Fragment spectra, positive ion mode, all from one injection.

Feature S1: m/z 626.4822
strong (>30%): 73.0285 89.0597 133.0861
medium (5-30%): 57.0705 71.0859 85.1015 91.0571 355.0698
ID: Best ion formula, uncertain: C32H68NO10+. Confidence 0.61. RT = 5.8 min.
Structure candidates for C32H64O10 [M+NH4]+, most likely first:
  CCCCCCCCCCCCCCCC(=O)OCCOCCOCCOCCOCCOCCOCCOCCO, p=0.08
  CCCCCCCCCCCCCOCCOCCOCCOCCOCCOCCOCCOCCC(=O)OCC, p=0.05
  other, p=0.87
Peaks:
  133.0861 C6H13O3+
  89.0597 C4H9O2+
  85.1015 C6H13+
  73.0285 C3H5O2+
  71.0859 C5H11+
  57.0705 C4H9+

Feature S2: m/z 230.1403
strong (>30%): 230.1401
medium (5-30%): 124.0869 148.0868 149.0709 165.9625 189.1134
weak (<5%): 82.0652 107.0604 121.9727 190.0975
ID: Composition C12H16N5+; not identified further. Likely class: Diazines. Confidence 0.93. RT = 7.7 min.
Peaks:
  230.1401 C12H16N5+ (precursor)
  189.1134 C10H13N4+ (loss of C2H3N)
  148.0868 C8H10N3+ (loss of C4H6N2)
  124.0869 C6H10N3+ (loss of C6H6N2)
  107.0604 C6H7N2+ (loss of C6H9N3)
  82.0652 C5H8N+ (loss of C7H8N4)

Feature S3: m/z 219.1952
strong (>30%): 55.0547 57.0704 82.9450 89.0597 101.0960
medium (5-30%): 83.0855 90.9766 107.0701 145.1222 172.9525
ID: Composition C12H27O3+; not identified further. Confidence 1.00. RT = 5.0 min.
Peaks:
  145.1222 C8H17O2+ (loss of C4H10O)
  107.0701 C4H11O3+ (loss of C8H16)
  101.0960 C6H13O+ (loss of C6H14O2)
  83.0855 C6H11+ (loss of C6H16O3)
  57.0704 C4H9+ (loss of C8H18O3)
  55.0547 C4H7+ (loss of C8H20O3)

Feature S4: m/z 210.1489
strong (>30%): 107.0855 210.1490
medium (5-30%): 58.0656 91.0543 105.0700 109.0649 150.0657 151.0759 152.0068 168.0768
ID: Composition C12H20NO2+; not identified further. Confidence 0.99. RT = 0.3 min.
Peaks:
  210.1490 C12H20NO2+ (precursor)
  151.0759 C9H11O2+ (loss of C3H9N)
  109.0649 C7H9O+ (loss of C5H11NO)
  107.0855 C8H11+ (loss of C4H9NO2)
  105.0700 C8H9+ (loss of C4H11NO2)
  91.0543 C7H7+ (loss of C5H13NO2)
  58.0656 C3H8N+ (loss of C9H12O2)

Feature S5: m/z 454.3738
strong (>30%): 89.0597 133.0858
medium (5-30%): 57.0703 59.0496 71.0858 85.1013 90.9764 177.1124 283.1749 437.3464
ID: Likely formula C23H48O7 ([M+NH4]+, ion C23H52NO7+). Likely class: Organooxygen compounds. Confidence 0.93. RT = 5.3 min.
Structure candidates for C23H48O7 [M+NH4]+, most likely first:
  CCCCCCCCCCCOCCOCCOCCOCCOCCOCCO, p=0.13
  CCCCCCCCCC(C)OCCOCCOCCOCCOCCOCCO (in silico), p=0.11
  CCCCCCC(CCCC)OCCOCCOCCOCCOCCOCCO, p=0.03
  CCCCCCCCC(CC)OCCOCCOCCOCCOCCOCCO (in silico), p=0.03
  other, p=0.70
Peaks:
  437.3464 C23H49O7+ (loss of NH3)
  283.1749 C12H27O7+ (loss of C11H25N)
  177.1124 C8H17O4+
  133.0858 C6H13O3+
  89.0597 C4H9O2+
  85.1013 C6H13+
  71.0858 C5H11+
  59.0496 C3H7O+
  57.0703 C4H9+

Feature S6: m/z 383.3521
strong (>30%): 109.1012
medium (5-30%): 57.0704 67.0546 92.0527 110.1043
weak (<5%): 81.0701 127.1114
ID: Likely formula C24H46O3 ([M+H]+, ion C24H47O3+). Confidence 0.92. RT = 5.8 min.
Peaks:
  127.1114 C8H15O+
  109.1012 C8H13+
  67.0546 C5H7+
  57.0704 C4H9+

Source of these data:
MS platform: Q Exactive
Sample: run type: blank
Title: ONR MouseStudy
MassIVE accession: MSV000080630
